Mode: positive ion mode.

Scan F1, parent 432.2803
+++ (50-100%): [89.0598 [C4H9O2+]; 133.0860 [C6H13O3+]]
++ (10-50%): [177.1122 [C8H17O4+]; 415.2557 [C18H39O10+]]
+ (0-10%): [87.0441; 131.0700; 221.1386]
Call: Nonaethylene glycol, OCCOCCOCCOCCOCCOCCOCCOCCOCCO or a close isomer (C18H38O10, [M+NH4]+). Likely class: Organooxygen compounds. (p = 0.94). Elutes at 1.9 min.
Candidates for C18H38O10 [M+NH4]+, with the chance of each: Nonaethylene glycol, OCCOCCOCCOCCOCCOCCOCCOCCOCCO, p=0.44; other, p=0.56

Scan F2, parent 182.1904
+++ (50-100%): [182.1905 [C12H24N+ precursor]]
++ (10-50%): [83.0857 [C6H11+]; 100.1121 [C6H14N+]]
+ (0-10%): [55.0547 [C4H7+]; 72.9375; 90.9477; 101.1155; 112.9668; 113.9637; 118.9673; 131.9742; 140.9514; 141.9588; 141.9830; 159.9693]
Call: Composition C12H24N+; not identified further. Likely class: Organonitrogen compounds. (p = 1.00). Elutes at 2.0 min.

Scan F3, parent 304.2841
+++ (50-100%): [304.2841 [C17H38NO3+ precursor]]
++ (10-50%): [118.0863 [C5H12NO2+]; 146.1177 [C7H16NO2+]]
+ (0-10%): [57.0704 [C4H9+]; 71.0857 [C5H11+]; 74.0603; 85.1016; 90.9768; 91.0545; 102.0912 [C5H12NO+]; 164.1274]
Call: Ion C17H38NO3+, likely [M+H]+ of C17H37NO3; structure open. (p = 0.93). Elutes at 2.2 min.
Candidates for C17H37NO3 [M+H]+, with the chance of each: 2-[3-decoxypropyl(2-hydroxyethyl)amino]ethanol, CCCCCCCCCCOCCCN(CCO)CCO, p=0.19; 2-[2-hydroxyethyl-[3-(8-methylnonoxy)propyl]amino]ethanol, CC(C)CCCCCCCOCCCN(CCO)CCO, p=0.09; other, p=0.72

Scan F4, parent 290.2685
+++ (50-100%): [290.2688 [C16H36NO3+ precursor]]
++ (10-50%): [74.0604 [C3H8NO+]; 242.2481 [C15H32NO+]]
+ (0-10%): [56.0500 [C3H6N+]; 57.0704 [C4H9+]; 58.0657 [C3H8N+]; 71.0859 [C5H11+]; 85.1013; 86.0601; 88.0758 [C4H10NO+]; 118.0866 [C5H12NO2+]; 122.0813 [C4H12NO3+]; 243.2509; 250.1774; 267.0585; 272.2583 [C16H34NO2+]]
Call: Composition C16H36NO3+; not identified further. Likely class: Organonitrogen compounds. (p = 0.99). Elutes at 2.3 min.

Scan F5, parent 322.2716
+++ (50-100%): [91.0545 [C7H7+]; 322.2723 [C18H37NNaO2+ precursor]]
++ (10-50%): [64.9779; 198.1276]
+ (0-10%): [85.0874]
Call: Composition C18H37NNaO2+; not identified further. Another ion of the same compound would help confirm this. (p = 0.96). Elutes at 2.5 min.

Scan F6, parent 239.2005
+++ (50-100%): [99.0441 [C5H7O2+]; 239.2004 [C15H27O2+ precursor]]
++ (10-50%): [69.0703 [C5H9+]; 83.0857 [C6H11+]; 85.0285 [C4H5O2+]; 97.0647 [C6H9O+]; 101.0963 [C6H13O+]; 127.0753 [C7H11O2+]; 139.1119 [C9H15O+]]
+ (0-10%): [55.0547 [C4H7+]; 57.0704; 67.0547; 71.0858; 73.0652 [C4H9O+]; 81.0701 [C6H9+]; 83.0496; 89.0599; 95.0857 [C7H11+]; 109.1012; 111.1163; 113.9635; 131.9745; 151.1120; 155.1068; 167.1432; 174.9809; 221.1903 [C15H25O+]]
Call: Composition C15H27O2+; not identified further. (p = 1.00). Elutes at 2.6 min.

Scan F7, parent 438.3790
+++ (50-100%): [89.0598]
++ (10-50%): [57.0705 [C4H9+]; 71.0859 [C5H11+]; 133.0860; 239.1496 [C10H23O6+]]
+ (0-10%): [173.2062]
Call: Ion C23H52NO6+, likely [M+NH4]+ of C23H48O6; structure open. Likely class: Organooxygen compounds. (p = 0.95). Elutes at 2.7 min.
Candidates for C23H48O6 [M+NH4]+, with the chance of each: 2-[2-[2-[2-(2-tridecoxyethoxy)ethoxy]ethoxy]ethoxy]ethanol, CCCCCCCCCCCCCOCCOCCOCCOCCOCCO, p=0.30; other, p=0.70

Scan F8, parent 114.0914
+++ (50-100%): [114.0914 [C6H12NO+ precursor]]
++ (10-50%): [86.0602 [C4H8NO+]]
+ (0-10%): [69.0339 [C4H5O+]; 91.0576; 96.0810 [C6H10N+]; 112.0759]
Call: Composition C6H12NO+; not identified further. (p = 1.00). Elutes at 2.8 min.

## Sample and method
MS platform: Q Exactive
Study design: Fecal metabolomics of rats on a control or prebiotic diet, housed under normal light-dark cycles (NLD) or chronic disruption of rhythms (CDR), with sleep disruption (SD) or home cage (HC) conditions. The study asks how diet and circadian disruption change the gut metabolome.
Run type: blank
Study: ONR Primary - Rat - fecal
Tags: ONR, Stool, metabolomics, sleep, GNPS
Repository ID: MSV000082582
